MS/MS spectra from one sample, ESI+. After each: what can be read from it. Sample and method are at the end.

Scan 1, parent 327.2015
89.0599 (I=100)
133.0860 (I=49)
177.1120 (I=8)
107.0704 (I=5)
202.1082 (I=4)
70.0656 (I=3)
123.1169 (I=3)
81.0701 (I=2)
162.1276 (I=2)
C14H30O8, seen as [M+H]+; assigned to heptaethylene glycol, OCCOCCOCCOCCOCCOCCOCCO. Observed at 481 s.
Structure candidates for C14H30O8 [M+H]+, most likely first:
- 96% heptaethylene glycol, OCCOCCOCCOCCOCCOCCOCCO
- 4% not listed
Fragment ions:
- m/z 177.1120 C8H17O4+ (C6H14O4 lost)
- m/z 133.0860 C6H13O3+ (C8H18O5 lost)
- m/z 107.0704 C4H11O3+
- m/z 89.0599 C4H9O2+

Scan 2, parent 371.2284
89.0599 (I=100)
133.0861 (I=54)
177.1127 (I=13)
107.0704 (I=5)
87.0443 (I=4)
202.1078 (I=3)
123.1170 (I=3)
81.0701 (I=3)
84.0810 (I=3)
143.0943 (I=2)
C16H34O9, seen as [M+H]+; assigned to Octaethylene glycol, OCCOCCOCCOCCOCCOCCOCCOCCO. Likely class: Organooxygen compounds. Observed at 485 s.
Structure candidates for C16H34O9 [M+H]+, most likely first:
- 92% Octaethylene glycol, OCCOCCOCCOCCOCCOCCOCCOCCO
- 8% not listed
Fragment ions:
- m/z 177.1127 C8H17O4+ (C8H18O5 lost)
- m/z 133.0861 C6H13O3+
- m/z 107.0704 C4H11O3+
- m/z 89.0599 C4H9O2+

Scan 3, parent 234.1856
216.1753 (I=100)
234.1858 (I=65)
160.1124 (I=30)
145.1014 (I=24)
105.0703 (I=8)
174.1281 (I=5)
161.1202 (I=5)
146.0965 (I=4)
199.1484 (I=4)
C15H24NO+; most likely C15H23NO as [M+H]+. No structure assigned. Observed at 489 s.
Structure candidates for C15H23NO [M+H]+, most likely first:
- 10% Cananodine, Cc1ccc2c(n1)CC(C(C)(C)O)CCC2C
- 90% not listed
Fragment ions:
- m/z 234.1858 C15H24NO+ precursor
- m/z 216.1753 C15H22N+ (H2O lost)
- m/z 174.1281 C12H16N+ (C3H8O lost)
- m/z 160.1124 C11H14N+ (C4H10O lost)
- m/z 146.0965 C10H12N+ (C5H12O lost)
- m/z 145.1014 C11H13+ (C4H11NO lost)
- m/z 105.0703 C8H9+ (C7H15NO lost)

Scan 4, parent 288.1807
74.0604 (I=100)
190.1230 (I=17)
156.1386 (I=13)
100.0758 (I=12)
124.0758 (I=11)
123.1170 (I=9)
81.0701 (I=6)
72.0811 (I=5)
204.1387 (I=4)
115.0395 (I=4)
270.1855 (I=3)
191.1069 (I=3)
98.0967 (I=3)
C14H26NO5+; most likely C14H25NO5 as [M+H]+. No structure assigned. Observed at 492 s.
Structure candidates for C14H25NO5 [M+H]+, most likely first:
- 16% COC(=O)CCC(=O)OC1CC(C)(C)N(O)C(C)(C)C1
- 11% CC1(C)CC(OC(=O)CCCC(=O)O)CC(C)(C)N1O (in silico)
- 4% CC(CC(=O)O)C(=O)OC1CC(C)(C)N(O)C(C)(C)C1
- 69% not listed
Fragment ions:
- m/z 190.1230 C12H16NO+ (C2H10O4 lost)
- m/z 156.1386 C9H18NO+ (C5H8O4 lost)
- m/z 124.0758 C7H10NO+ (C7H16O4 lost)
- m/z 123.1170 C9H15+ (C5H11NO5 lost)
- m/z 100.0758 C5H10NO+ (C9H16O4 lost)
- m/z 81.0701 C6H9+
- m/z 74.0604 C3H8NO+
- m/z 72.0811 C4H10N+

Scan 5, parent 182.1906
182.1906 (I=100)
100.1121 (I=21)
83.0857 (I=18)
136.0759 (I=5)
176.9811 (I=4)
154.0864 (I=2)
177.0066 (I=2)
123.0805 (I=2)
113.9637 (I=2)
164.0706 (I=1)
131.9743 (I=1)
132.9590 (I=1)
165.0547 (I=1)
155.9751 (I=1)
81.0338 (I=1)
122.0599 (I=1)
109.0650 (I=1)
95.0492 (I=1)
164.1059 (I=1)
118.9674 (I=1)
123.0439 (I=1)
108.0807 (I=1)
Composition C12H24N+; not identified further. Likely class: Organonitrogen compounds. Observed at 494 s.
Fragment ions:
- m/z 182.1906 C12H24N+ precursor
- m/z 100.1121 C6H14N+ (C6H10 lost)
- m/z 83.0857 C6H11+ (C6H13N lost)

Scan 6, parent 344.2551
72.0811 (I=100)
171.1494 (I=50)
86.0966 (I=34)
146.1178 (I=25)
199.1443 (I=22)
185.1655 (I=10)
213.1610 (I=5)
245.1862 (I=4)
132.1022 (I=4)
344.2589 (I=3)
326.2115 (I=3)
C17H34N3O4+; most likely C17H33N3O4 as [M+H]+. No structure assigned. Likely class: Polypeptides. Observed at 502 s.
Structure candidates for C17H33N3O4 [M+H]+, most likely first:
- 10% CCC(C)C(NC(=O)C(NC(=O)C(N)C(C)C)C(C)C)C(=O)OC (in silico)
- 90% not listed
Fragment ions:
- m/z 344.2589 C17H34N3O4+ precursor
- m/z 245.1862 C12H25N2O3+ (C5H9NO lost)
- m/z 213.1610 C11H21N2O2+ (C6H13NO2 lost)
- m/z 199.1443 C10H19N2O2+ (C7H15NO2 lost)
- m/z 185.1655 C10H21N2O+ (C7H13NO3 lost)
- m/z 171.1494 C9H19N2O+ (C8H15NO3 lost)
- m/z 146.1178 C7H16NO2+ (C10H18N2O2 lost)
- m/z 86.0966 C5H12N+
- m/z 72.0811 C4H10N+

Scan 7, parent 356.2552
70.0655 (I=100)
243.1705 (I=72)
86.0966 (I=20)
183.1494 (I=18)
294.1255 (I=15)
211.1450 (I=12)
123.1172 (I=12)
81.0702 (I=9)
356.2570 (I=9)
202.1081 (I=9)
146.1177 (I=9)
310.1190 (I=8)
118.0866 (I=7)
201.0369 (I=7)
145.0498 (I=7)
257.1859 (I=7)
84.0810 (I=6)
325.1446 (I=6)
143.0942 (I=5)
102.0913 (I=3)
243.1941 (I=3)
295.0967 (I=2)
C18H34N3O4+; most likely C18H33N3O4 as [M+H]+. No structure assigned. Observed at 504 s.
Fragment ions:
- m/z 356.2570 C18H34N3O4+ precursor
- m/z 257.1859 C13H25N2O3+ (C5H9NO lost)
- m/z 243.1705 C12H23N2O3+ (C6H11NO lost)
- m/z 211.1450 C11H19N2O2+ (C7H15NO2 lost)
- m/z 202.1081 C9H16NO4+ (C9H18N2 lost)
- m/z 183.1494 C10H19N2O+ (C8H15NO3 lost)
- m/z 146.1177 C7H16NO2+
- m/z 145.0498 C6H9O4+
- m/z 123.1172 C9H15+
- m/z 118.0866 C5H12NO2+
- m/z 86.0966 C5H12N+
- m/z 84.0810 C5H10N+
- m/z 81.0702 C6H9+
- m/z 70.0655 C4H8N+

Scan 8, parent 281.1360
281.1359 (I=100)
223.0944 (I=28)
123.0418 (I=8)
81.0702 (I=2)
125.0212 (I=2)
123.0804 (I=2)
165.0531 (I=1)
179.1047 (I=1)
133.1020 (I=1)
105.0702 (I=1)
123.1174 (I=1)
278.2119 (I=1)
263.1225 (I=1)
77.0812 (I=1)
C13H22NaO5+; most likely C13H22O5 as [M+Na]+. No structure assigned. Observed at 506 s.
Fragment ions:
- m/z 281.1359 C13H22NaO5+ precursor
- m/z 223.0944 C10H16NaO4+ (C3H6O lost)
- m/z 179.1047 C9H16NaO2+ (C4H6O3 lost)
- m/z 165.0531 C7H10NaO3+ (C6H12O2 lost)
- m/z 133.1020 C10H13+ (C3H9NaO5 lost)
- m/z 125.0212 C4H6NaO3+ (C9H16O2 lost)
- m/z 123.1174 C9H15+ (C4H7NaO5 lost)
- m/z 123.0804 C8H11O+ (C5H11NaO4 lost)
- m/z 123.0418 C5H8NaO2+ (C8H14O3 lost)
- m/z 105.0702 C8H9+ (C5H13NaO5 lost)
- m/z 81.0702 C6H9+

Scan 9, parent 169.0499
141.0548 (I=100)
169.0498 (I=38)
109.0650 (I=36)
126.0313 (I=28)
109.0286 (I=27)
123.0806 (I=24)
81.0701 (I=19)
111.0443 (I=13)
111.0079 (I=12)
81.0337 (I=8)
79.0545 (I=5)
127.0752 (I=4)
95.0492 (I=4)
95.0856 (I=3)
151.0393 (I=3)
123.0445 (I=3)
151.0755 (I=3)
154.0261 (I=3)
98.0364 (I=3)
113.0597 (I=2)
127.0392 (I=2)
C8H9O4+; most likely C8H8O4 as [M+H]+. No structure assigned. Observed at 506 s.
Structure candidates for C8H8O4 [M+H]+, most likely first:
- 18% 2,6-Dimethoxyquinone, COC1=CC(=O)C=C(OC)C1=O
- 14% 2,5-Dimethoxy-1,4-benzoquinone, COC1=CC(=O)C(OC)=CC1=O
- 5% 4,5-dimethoxycyclohexa-3,5-diene-1,2-dione, COC1=CC(=O)C(=O)C=C1OC
- 4% 3,5-dimethoxycyclohexa-3,5-diene-1,2-dione, COC1=CC(=O)C(=O)C(OC)=C1
- 59% not listed
Fragment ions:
- m/z 169.0498 C8H9O4+ precursor
- m/z 141.0548 C7H9O3+ (CO lost)
- m/z 126.0313 C6H6O3+•
- m/z 111.0443 C6H7O2+ (C2H2O2 lost)
- m/z 111.0079 C5H3O3+ (C3H6O lost)
- m/z 109.0286 C6H5O2+ (C2H4O2 lost)
- m/z 81.0701 C6H9+ (C2O4 lost)
- m/z 81.0337 C5H5O+ (C3H4O3 lost)
- m/z 79.0545 C6H7+ (C2H2O4 lost)

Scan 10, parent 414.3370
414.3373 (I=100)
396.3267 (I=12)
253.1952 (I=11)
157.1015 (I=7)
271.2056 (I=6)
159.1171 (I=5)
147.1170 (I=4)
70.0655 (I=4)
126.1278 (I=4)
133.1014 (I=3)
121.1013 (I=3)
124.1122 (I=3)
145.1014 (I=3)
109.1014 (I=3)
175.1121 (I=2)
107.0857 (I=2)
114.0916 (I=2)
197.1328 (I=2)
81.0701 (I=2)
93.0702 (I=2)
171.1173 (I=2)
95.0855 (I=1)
[M+H]+, C27H43NO2, CC1CCC2(NC1)OC1CC3C4CC=C5CC(O)CCC5(C)C4CCC3(C)C1C2C, Solasodine [level 2]. Observed at 511 s.
Fragment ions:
- m/z 414.3373 C27H44NO2+ precursor
- m/z 396.3267 C27H42NO+ (H2O lost)
- m/z 271.2056 C19H27O+ (C8H17NO lost)
- m/z 253.1952 C19H25+ (C8H19NO2 lost)
- m/z 197.1328 C15H17+
- m/z 175.1121 C12H15O+
- m/z 171.1173 C13H15+
- m/z 159.1171 C12H15+
- m/z 157.1015 C12H13+
- m/z 147.1170 C11H15+
- m/z 145.1014 C11H13+
- m/z 133.1014 C10H13+
- m/z 126.1278 C8H16N+
- m/z 124.1122 C8H14N+
- m/z 121.1013 C9H13+
- m/z 114.0916 C6H12NO+
- m/z 109.1014 C8H13+
- m/z 107.0857 C8H11+
- m/z 95.0855 C7H11+
- m/z 93.0702 C7H9+
- m/z 81.0701 C6H9+
- m/z 70.0655 C4H8N+

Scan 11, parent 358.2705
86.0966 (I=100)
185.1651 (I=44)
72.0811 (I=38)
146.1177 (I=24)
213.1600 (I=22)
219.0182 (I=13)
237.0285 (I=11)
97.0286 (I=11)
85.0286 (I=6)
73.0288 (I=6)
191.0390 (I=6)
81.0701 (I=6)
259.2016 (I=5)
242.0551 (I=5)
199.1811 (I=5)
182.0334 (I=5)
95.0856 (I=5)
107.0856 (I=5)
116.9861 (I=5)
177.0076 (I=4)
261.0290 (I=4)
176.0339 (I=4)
C18H36N3O4+; most likely C18H35N3O4 as [M+H]+. No structure assigned. Likely class: Polypeptides. Observed at 512 s.
Fragment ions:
- m/z 259.2016 C13H27N2O3+ (C5H9NO lost)
- m/z 213.1600 C11H21N2O2+ (C7H15NO2 lost)
- m/z 199.1811 C11H23N2O+ (C7H13NO3 lost)
- m/z 185.1651 C10H21N2O+ (C8H15NO3 lost)
- m/z 146.1177 C7H16NO2+
- m/z 107.0856 C8H11+
- m/z 97.0286 C5H5O2+
- m/z 95.0856 C7H11+
- m/z 86.0966 C5H12N+
- m/z 85.0286 C4H5O2+
- m/z 81.0701 C6H9+
- m/z 73.0288 C3H5O2+
- m/z 72.0811 C4H10N+

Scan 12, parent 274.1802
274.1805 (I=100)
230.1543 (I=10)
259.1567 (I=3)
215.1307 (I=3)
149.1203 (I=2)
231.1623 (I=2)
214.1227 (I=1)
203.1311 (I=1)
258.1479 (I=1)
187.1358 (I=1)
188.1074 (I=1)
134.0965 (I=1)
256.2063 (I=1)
Composition C17H24NO2+; not identified further. Observed at 516 s.
Fragment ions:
- m/z 274.1805 C17H24NO2+ precursor
- m/z 259.1567 C16H21NO2+•
- m/z 231.1623 C15H21NO+•
- m/z 230.1543 C15H20NO+ (C2H4O lost)
- m/z 215.1307 C14H17NO+•
- m/z 214.1227 C14H16NO+ (C3H8O lost)
- m/z 203.1311 C13H17NO+•
- m/z 188.1074 C12H14NO+ (C5H10O lost)
- m/z 187.1358 C13H17N+•
- m/z 149.1203 C10H15N+•
- m/z 134.0965 C9H12N+ (C8H12O2 lost)

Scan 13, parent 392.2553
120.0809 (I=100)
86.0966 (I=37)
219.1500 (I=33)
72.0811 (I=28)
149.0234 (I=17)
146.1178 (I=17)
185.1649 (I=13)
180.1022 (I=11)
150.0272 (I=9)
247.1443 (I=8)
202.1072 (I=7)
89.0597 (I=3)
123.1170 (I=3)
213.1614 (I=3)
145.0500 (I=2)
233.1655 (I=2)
C21H34N3O4+; most likely C21H33N3O4 as [M+H]+. No structure assigned. Likely class: Polypeptides. Observed at 520 s.
Fragment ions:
- m/z 247.1443 C14H19N2O2+ (C7H15NO2 lost)
- m/z 219.1500 C13H19N2O+ (C8H15NO3 lost)
- m/z 202.1072 C9H16NO4+ (C12H18N2 lost)
- m/z 185.1649 C10H21N2O+
- m/z 180.1022 C10H14NO2+
- m/z 149.0234 C8H5O3+
- m/z 146.1178 C7H16NO2+
- m/z 120.0809 C8H10N+
- m/z 86.0966 C5H12N+
- m/z 72.0811 C4H10N+

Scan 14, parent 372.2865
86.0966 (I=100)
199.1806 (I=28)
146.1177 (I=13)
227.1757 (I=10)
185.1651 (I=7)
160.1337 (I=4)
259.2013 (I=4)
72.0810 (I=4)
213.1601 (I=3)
C19H38N3O4+; most likely C19H37N3O4 as [M+H]+. No structure assigned. Observed at 522 s.
Fragment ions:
- m/z 227.1757 C12H23N2O2+ (C7H15NO2 lost)
- m/z 199.1806 C11H23N2O+ (C8H15NO3 lost)
- m/z 185.1651 C10H21N2O+ (C9H17NO3 lost)
- m/z 160.1337 C8H18NO2+
- m/z 146.1177 C7H16NO2+
- m/z 86.0966 C5H12N+

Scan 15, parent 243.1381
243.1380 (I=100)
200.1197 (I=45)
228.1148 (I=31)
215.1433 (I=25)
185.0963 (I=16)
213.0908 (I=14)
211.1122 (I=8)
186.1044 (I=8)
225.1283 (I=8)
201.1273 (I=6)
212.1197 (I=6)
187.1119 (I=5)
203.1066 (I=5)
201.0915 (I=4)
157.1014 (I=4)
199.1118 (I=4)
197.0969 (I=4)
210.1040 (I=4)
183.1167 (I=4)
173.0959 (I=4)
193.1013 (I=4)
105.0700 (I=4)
Composition C16H19O2+; not identified further. Observed at 527 s.
Fragment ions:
- m/z 243.1380 C16H19O2+ precursor
- m/z 228.1148 C15H16O2+•
- m/z 225.1283 C16H17O+ (H2O lost)
- m/z 215.1433 C15H19O+ (CO lost)
- m/z 213.0908 C14H13O2+ (C2H6 lost)
- m/z 212.1197 C15H16O+•
- m/z 211.1122 C15H15O+ (CH4O lost)
- m/z 203.1066 C13H15O2+ (C3H4 lost)
- m/z 201.1273 C14H17O+ (C2H2O lost)
- m/z 201.0915 C13H13O2+ (C3H6 lost)
- m/z 200.1197 C14H16O+•
- m/z 199.1118 C14H15O+ (C2H4O lost)
- m/z 197.0969 C14H13O+ (C2H6O lost)
- m/z 193.1013 C15H13+ (CH6O2 lost)
- m/z 187.1119 C13H15O+ (C3H4O lost)
- m/z 186.1044 C13H14O+•
- m/z 185.0963 C13H13O+ (C3H6O lost)
- m/z 183.1167 C14H15+ (C2H4O2 lost)
- m/z 173.0959 C12H13O+ (C4H6O lost)
- m/z 157.1014 C12H13+ (C4H6O2 lost)
- m/z 105.0700 C8H9+ (C8H10O2 lost)

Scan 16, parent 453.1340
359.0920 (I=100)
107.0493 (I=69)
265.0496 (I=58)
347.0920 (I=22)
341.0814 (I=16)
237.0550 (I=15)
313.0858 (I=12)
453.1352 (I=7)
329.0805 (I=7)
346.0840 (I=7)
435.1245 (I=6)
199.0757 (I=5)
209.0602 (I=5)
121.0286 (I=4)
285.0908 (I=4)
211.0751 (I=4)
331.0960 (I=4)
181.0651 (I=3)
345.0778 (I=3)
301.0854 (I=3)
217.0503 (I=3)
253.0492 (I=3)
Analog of Pallidol (Oc1ccc(C2c3c(O)cc(O)cc3C3C(c4ccc(O)cc4)c4c(O)cc(O)cc4C23)cc1); mass difference -2.0157, -H2. So [M+H]+ of C28H20O6. Likely change: two fewer hydrogens (one more ring or double bond). The scaffold is a hypothesis. Observed at 534 s.
Fragment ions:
- m/z 453.1352 C28H21O6+ precursor
- m/z 359.0920 C22H15O5+ (C6H6O lost)
- m/z 347.0920 C21H15O5+ (C7H6O lost)
- m/z 341.0814 C22H13O4+ (C6H8O2 lost)
- m/z 331.0960 C21H15O4+ (C7H6O2 lost)
- m/z 313.0858 C21H13O3+ (C7H8O3 lost)
- m/z 285.0908 C20H13O2+ (C8H8O4 lost)
- m/z 265.0496 C16H9O4+ (C12H12O2 lost)
- m/z 253.0492 C15H9O4+
- m/z 237.0550 C15H9O3+
- m/z 211.0751 C14H11O2+
- m/z 209.0602 C14H9O2+
- m/z 199.0757 C13H11O2+
- m/z 121.0286 C7H5O2+
- m/z 107.0493 C7H7O+

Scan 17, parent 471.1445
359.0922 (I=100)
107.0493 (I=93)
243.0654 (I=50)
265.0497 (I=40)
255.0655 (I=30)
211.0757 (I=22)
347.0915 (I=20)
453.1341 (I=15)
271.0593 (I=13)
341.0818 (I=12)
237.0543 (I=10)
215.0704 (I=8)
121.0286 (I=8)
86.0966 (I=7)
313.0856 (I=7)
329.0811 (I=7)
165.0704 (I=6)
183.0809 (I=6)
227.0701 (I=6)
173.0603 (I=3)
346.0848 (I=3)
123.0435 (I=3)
C28H23O7+; most likely C28H22O7 as [M+H]+. No structure assigned. Observed at 534 s.
Structure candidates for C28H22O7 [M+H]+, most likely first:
- 33% Ampelopsin A, Oc1ccc(C2Oc3cc(O)cc4c3C2c2cc(O)cc(O)c2C(c2ccc(O)cc2)C4O)cc1
- 4% Oc1ccc(C(O)C2c3cc(O)cc4c3C(c3cc(O)cc(O)c32)C(c2ccc(O)cc2)O4)cc1
- 3% Oc1ccc(C2OC3c4cc(O)cc(O)c4C2c2cc(O)cc(O)c2C3c2ccc(O)cc2)cc1
- 60% not listed
Fragment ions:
- m/z 453.1341 C28H21O6+ (H2O lost)
- m/z 359.0922 C22H15O5+ (C6H8O2 lost)
- m/z 347.0915 C21H15O5+ (C7H8O2 lost)
- m/z 341.0818 C22H13O4+ (C6H10O3 lost)
- m/z 329.0811 C21H13O4+ (C7H10O3 lost)
- m/z 313.0856 C21H13O3+ (C7H10O4 lost)
- m/z 265.0497 C16H9O4+
- m/z 255.0655 C15H11O4+
- m/z 243.0654 C14H11O4+
- m/z 237.0543 C15H9O3+
- m/z 227.0701 C14H11O3+
- m/z 215.0704 C13H11O3+
- m/z 211.0757 C14H11O2+
- m/z 183.0809 C13H11O+
- m/z 165.0704 C13H9+
- m/z 121.0286 C7H5O2+
- m/z 107.0493 C7H7O+

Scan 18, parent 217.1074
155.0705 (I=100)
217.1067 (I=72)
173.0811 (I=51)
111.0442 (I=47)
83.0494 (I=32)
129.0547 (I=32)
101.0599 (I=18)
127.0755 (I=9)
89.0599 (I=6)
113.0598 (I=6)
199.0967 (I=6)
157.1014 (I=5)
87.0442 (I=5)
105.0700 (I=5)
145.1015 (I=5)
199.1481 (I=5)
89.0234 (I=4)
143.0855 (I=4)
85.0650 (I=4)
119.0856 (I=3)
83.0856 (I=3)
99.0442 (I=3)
Composition C10H17O5+; not identified further. Observed at 537 s.
Fragment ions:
- m/z 217.1067 C10H17O5+ precursor
- m/z 199.0967 C10H15O4+ (H2O lost)
- m/z 173.0811 C8H13O4+ (C2H4O lost)
- m/z 155.0705 C8H11O3+ (C2H6O2 lost)
- m/z 129.0547 C6H9O3+ (C4H8O2 lost)
- m/z 127.0755 C7H11O2+ (C3H6O3 lost)
- m/z 113.0598 C6H9O2+ (C4H8O3 lost)
- m/z 111.0442 C6H7O2+ (C4H10O3 lost)
- m/z 105.0700 C8H9+ (C2H8O5 lost)
- m/z 101.0599 C5H9O2+ (C5H8O3 lost)
- m/z 89.0599 C4H9O2+ (C6H8O3 lost)
- m/z 89.0234 C3H5O3+ (C7H12O2 lost)
- m/z 87.0442 C4H7O2+ (C6H10O3 lost)
- m/z 83.0494 C5H7O+ (C5H10O4 lost)

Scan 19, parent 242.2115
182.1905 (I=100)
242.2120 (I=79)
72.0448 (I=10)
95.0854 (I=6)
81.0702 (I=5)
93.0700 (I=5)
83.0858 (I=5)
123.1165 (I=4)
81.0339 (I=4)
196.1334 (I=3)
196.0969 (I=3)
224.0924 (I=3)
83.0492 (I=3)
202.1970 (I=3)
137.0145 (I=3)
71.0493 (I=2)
C14H28NO2+; most likely C14H27NO2 as [M+H]+. No structure assigned. Observed at 542 s.
Fragment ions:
- m/z 242.2120 C14H28NO2+ precursor
- m/z 182.1905 C12H24N+ (C2H4O2 lost)
- m/z 95.0854 C7H11+ (C7H17NO2 lost)
- m/z 93.0700 C7H9+ (C7H19NO2 lost)
- m/z 83.0858 C6H11+ (C8H17NO2 lost)
- m/z 81.0702 C6H9+ (C8H19NO2 lost)
- m/z 72.0448 C3H6NO+ (C11H22O lost)

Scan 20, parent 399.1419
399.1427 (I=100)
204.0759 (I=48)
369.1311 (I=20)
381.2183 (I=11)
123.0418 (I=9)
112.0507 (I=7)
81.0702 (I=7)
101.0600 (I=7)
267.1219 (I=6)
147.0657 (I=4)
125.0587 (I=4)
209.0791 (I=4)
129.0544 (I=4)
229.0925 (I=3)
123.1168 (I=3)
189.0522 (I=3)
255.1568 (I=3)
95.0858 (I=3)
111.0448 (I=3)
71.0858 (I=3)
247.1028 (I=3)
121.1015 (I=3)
C20H24NaO7+; most likely C20H24O7 as [M+Na]+. No structure assigned. Observed at 546 s.
Structure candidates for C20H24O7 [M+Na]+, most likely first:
- 13% COc1cc(C(=O)C(CO)Oc2ccc(CCCO)cc2OC)ccc1O (in silico)
- 87% not listed
Fragment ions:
- m/z 399.1427 C20H24NaO7+ precursor
- m/z 369.1311 C19H22NaO6+ (CH2O lost)
- m/z 267.1219 C12H20NaO5+ (C8H4O2 lost)
- m/z 209.0791 C9H14NaO4+ (C11H10O3 lost)
- m/z 204.0759 C10H13NaO3+•
- m/z 189.0522 C9H10NaO3+
- m/z 147.0657 C6H11O4+
- m/z 129.0544 C6H9O3+
- m/z 123.1168 C9H15+
- m/z 123.0418 C5H8NaO2+
- m/z 121.1015 C9H13+
- m/z 111.0448 C6H7O2+
- m/z 101.0600 C5H9O2+
- m/z 95.0858 C7H11+
- m/z 81.0702 C6H9+
- m/z 71.0858 C5H11+

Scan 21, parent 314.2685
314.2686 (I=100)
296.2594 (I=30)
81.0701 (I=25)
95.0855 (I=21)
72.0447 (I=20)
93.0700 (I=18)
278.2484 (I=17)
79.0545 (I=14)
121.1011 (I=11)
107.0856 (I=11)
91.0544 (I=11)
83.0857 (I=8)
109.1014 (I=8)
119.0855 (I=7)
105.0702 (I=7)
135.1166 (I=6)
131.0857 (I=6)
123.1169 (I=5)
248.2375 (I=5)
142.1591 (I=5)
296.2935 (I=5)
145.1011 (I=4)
Ion formula probably C18H36NO3+. Observed at 547 s.
Fragment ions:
- m/z 314.2686 C18H36NO3+ precursor
- m/z 296.2594 C18H34NO2+ (H2O lost)
- m/z 278.2484 C18H32NO+ (2 H2O lost)
- m/z 248.2375 C17H30N+ (CH6O3 lost)
- m/z 145.1011 C11H13+ (C7H23NO3 lost)
- m/z 142.1591 C9H20N+ (C9H16O3 lost)
- m/z 135.1166 C10H15+ (C8H21NO3 lost)
- m/z 131.0857 C10H11+ (C8H25NO3 lost)
- m/z 123.1169 C9H15+ (C9H21NO3 lost)
- m/z 121.1011 C9H13+ (C9H23NO3 lost)
- m/z 119.0855 C9H11+ (C9H25NO3 lost)
- m/z 109.1014 C8H13+
- m/z 107.0856 C8H11+
- m/z 105.0702 C8H9+
- m/z 95.0855 C7H11+
- m/z 93.0700 C7H9+
- m/z 91.0544 C7H7+
- m/z 83.0857 C6H11+
- m/z 81.0701 C6H9+
- m/z 79.0545 C6H7+
- m/z 72.0447 C3H6NO+

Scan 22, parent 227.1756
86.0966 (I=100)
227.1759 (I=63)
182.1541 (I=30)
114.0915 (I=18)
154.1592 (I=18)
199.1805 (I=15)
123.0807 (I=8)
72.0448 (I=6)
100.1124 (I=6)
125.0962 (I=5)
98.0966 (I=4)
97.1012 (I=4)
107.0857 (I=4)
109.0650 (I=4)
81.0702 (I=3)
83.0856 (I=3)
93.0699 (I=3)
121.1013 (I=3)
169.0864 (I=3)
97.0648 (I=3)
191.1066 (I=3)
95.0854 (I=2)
Composition C12H23N2O2+; not identified further. Likely class: Carboxylic acids and derivatives. Observed at 564 s.
Fragment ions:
- m/z 227.1759 C12H23N2O2+ precursor
- m/z 199.1805 C11H23N2O+ (CO lost)
- m/z 182.1541 C11H20NO+ (CH3NO lost)
- m/z 154.1592 C10H20N+ (C2H3NO2 lost)
- m/z 125.0962 C8H13O+ (C4H10N2O lost)
- m/z 123.0807 C8H11O+ (C4H12N2O lost)
- m/z 114.0915 C6H12NO+ (C6H11NO lost)
- m/z 100.1124 C6H14N+ (C6H9NO2 lost)
- m/z 98.0966 C6H12N+ (C6H11NO2 lost)
- m/z 97.1012 C7H13+ (C5H10N2O2 lost)
- m/z 86.0966 C5H12N+ (C7H11NO2 lost)
- m/z 72.0448 C3H6NO+ (C9H17NO lost)

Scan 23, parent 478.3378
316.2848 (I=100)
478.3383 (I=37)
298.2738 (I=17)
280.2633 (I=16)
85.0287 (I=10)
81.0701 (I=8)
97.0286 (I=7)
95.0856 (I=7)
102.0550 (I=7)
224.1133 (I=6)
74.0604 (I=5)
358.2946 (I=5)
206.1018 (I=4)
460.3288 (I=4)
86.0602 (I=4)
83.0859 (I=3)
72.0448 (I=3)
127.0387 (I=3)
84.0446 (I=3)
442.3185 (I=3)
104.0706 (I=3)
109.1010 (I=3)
Composition C24H48NO8+; not identified further. Likely class: Sphingolipids. Observed at 565 s.
Fragment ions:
- m/z 478.3383 C24H48NO8+ precursor
- m/z 460.3288 C24H46NO7+ (H2O lost)
- m/z 358.2946 C20H40NO4+ (C4H8O4 lost)
- m/z 316.2848 C18H38NO3+ (C6H10O5 lost)
- m/z 298.2738 C18H36NO2+ (C6H12O6 lost)
- m/z 280.2633 C18H34NO+ (C6H14O7 lost)
- m/z 224.1133 C8H18NO6+
- m/z 206.1018 C8H16NO5+
- m/z 102.0550 C4H8NO2+
- m/z 97.0286 C5H5O2+
- m/z 95.0856 C7H11+
- m/z 85.0287 C4H5O2+
- m/z 81.0701 C6H9+
- m/z 74.0604 C3H8NO+

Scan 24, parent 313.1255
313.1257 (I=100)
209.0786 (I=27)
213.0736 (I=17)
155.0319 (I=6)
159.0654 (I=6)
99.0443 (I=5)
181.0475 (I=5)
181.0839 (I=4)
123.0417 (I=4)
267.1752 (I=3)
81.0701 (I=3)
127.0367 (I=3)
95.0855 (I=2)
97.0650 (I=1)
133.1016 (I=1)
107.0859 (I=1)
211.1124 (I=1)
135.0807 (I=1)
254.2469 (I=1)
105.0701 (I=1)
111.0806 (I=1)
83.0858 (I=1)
C13H22NaO7+; most likely C13H22O7 as [M+Na]+. No structure assigned. Observed at 570 s.
Fragment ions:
- m/z 313.1257 C13H22NaO7+ precursor
- m/z 213.0736 C8H14NaO5+ (C5H8O2 lost)
- m/z 209.0786 C9H14NaO4+ (C4H8O3 lost)
- m/z 181.0839 C8H14NaO3+ (C5H8O4 lost)
- m/z 181.0475 C7H10NaO4+ (C6H12O3 lost)
- m/z 159.0654 C7H11O4+ (C6H11NaO3 lost)
- m/z 155.0319 C5H8NaO4+ (C8H14O3 lost)
- m/z 127.0367 C4H8NaO3+ (C9H14O4 lost)
- m/z 123.0417 C5H8NaO2+ (C8H14O5 lost)
- m/z 99.0443 C5H7O2+
- m/z 97.0650 C6H9O+
- m/z 95.0855 C7H11+
- m/z 81.0701 C6H9+

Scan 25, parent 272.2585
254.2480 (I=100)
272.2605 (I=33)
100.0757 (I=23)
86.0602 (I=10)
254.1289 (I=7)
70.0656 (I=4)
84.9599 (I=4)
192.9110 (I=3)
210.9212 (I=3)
C16H34NO2+; most likely C16H33NO2 as [M+H]+. No structure assigned. Observed at 570 s.
Structure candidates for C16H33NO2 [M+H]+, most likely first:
- 11% CCCCCCCCCCCCN1CCOC(O)C1 (in silico)
- 89% not listed
Fragment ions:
- m/z 272.2605 C16H34NO2+ precursor
- m/z 254.2480 C16H32NO+ (H2O lost)
- m/z 100.0757 C5H10NO+ (C11H24O lost)
- m/z 86.0602 C4H8NO+ (C12H26O lost)

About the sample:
Organism or sample type: Solanum lycopersicum
Instrument: Q Exactive
Sample: material: Surface; extract: moist swab (50% ethanol); method: Scherzo column, positive ESI, Q Exactive
Study: Tomato Endophyte Positive Mode
